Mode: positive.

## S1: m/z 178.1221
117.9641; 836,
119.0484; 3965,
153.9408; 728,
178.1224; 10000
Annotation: Ion formula C11H16NO+; adduct and structure open. Estimated probability 0.96. RT 9.7 min.
Assigned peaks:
- 178.1224 C11H16NO+ precursor
- 119.0484 C8H7O+ loss of C3H9N

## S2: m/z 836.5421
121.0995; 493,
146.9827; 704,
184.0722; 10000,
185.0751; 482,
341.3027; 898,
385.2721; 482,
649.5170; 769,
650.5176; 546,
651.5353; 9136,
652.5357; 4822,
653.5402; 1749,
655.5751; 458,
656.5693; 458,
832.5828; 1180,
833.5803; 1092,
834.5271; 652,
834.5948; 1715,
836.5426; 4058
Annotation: Ion C46H79NO10P+, likely [M+H]+ of C46H78NO10P; structure open. Estimated probability 0.96. RT 9.8 min.
Assigned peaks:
- 836.5426 C46H79NO10P+ precursor
- 341.3027 C21H41O3+
- 184.0722 C5H15NO4P+
- 146.9827 C4H4O4P+

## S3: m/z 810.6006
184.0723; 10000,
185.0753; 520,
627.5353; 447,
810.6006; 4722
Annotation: Fragments are those of a phosphatidylcholine. Mass fits PC 38:4, C46H84NO8P, as [M+H]+. Only the total of carbons and double bonds is known. RT 10.1 min.
Assigned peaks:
- 810.6006 C46H85NO8P+ precursor
- 627.5353 C41H71O4+ loss of C5H14NO4P
- 184.0723 C5H15NO4P+

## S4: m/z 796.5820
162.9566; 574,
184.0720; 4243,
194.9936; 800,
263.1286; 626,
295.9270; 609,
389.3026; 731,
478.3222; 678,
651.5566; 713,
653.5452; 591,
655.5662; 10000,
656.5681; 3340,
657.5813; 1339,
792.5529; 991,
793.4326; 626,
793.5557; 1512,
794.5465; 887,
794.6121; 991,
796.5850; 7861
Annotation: Ion formula C45H83NO8P+; adduct and structure open. Estimated probability 0.98. RT 10.3 min.
Assigned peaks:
- 796.5850 C45H83NO8P+ precursor
- 657.5813 C43H77O4+ loss of C2H6NO4P
- 655.5662 C43H75O4+ loss of C2H8NO4P
- 389.3026 C25H41O3+
- 263.1286 C15H19O4+
- 184.0720 C5H15NO4P+

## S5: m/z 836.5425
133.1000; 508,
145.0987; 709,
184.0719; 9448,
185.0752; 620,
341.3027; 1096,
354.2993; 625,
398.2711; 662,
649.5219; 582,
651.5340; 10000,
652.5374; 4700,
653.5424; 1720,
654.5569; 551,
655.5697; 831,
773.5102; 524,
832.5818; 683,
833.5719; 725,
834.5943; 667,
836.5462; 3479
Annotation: Ion C46H79NO10P+, likely [M+H]+ of C46H78NO10P; structure open. Class: Glycerophospholipids. Estimated probability 0.95. RT 10.3 min.
Assigned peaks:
- 836.5462 C46H79NO10P+ precursor
- 773.5102 C45H74O8P+ loss of CH5NO2
- 655.5697 C43H75O4+ loss of C3H4NO6P
- 354.2993 C21H40NO3+
- 341.3027 C21H41O3+
- 184.0719 C5H15NO4P+
- 133.1000 C10H13+

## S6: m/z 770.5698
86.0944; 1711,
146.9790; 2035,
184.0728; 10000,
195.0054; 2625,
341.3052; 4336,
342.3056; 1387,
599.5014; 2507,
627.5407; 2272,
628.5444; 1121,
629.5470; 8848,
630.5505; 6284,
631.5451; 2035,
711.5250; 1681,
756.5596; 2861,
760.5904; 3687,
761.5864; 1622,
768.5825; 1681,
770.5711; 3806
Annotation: Ion formula C43H81NO8P+; adduct and structure open. Estimated probability 0.96. RT 10.5 min.
Assigned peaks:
- 770.5711 C43H81NO8P+ precursor
- 711.5250 C41H76O7P+ loss of C2H5NO
- 629.5470 C41H73O4+ loss of C2H8NO4P
- 599.5014 C39H67O4+ loss of C4H14NO4P
- 341.3052 C21H41O3+
- 195.0054 C5H8O6P+
- 184.0728 C5H15NO4P+

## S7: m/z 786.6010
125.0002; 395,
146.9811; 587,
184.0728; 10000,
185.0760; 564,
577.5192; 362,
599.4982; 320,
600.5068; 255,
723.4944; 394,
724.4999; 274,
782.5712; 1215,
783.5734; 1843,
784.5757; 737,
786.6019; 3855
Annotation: Ion formula C44H85NO8P+; adduct and structure open. Estimated probability 1.00. RT 10.6 min.
Assigned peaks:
- 786.6019 C44H85NO8P+ precursor
- 184.0728 C5H15NO4P+

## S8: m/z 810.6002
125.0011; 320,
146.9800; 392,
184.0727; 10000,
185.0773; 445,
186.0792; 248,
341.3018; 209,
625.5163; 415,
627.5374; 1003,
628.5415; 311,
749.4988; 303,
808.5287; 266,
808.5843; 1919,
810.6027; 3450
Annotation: Ion C46H85NO8P+, likely [M+H]+ of C46H84NO8P; structure open. Estimated probability 0.93. RT 10.7 min.
Assigned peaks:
- 810.6027 C46H85NO8P+ precursor
- 184.0727 C5H15NO4P+

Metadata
Acquired on: maXis
Run type: blank
Data set: CalTech murine model autism study
Accession: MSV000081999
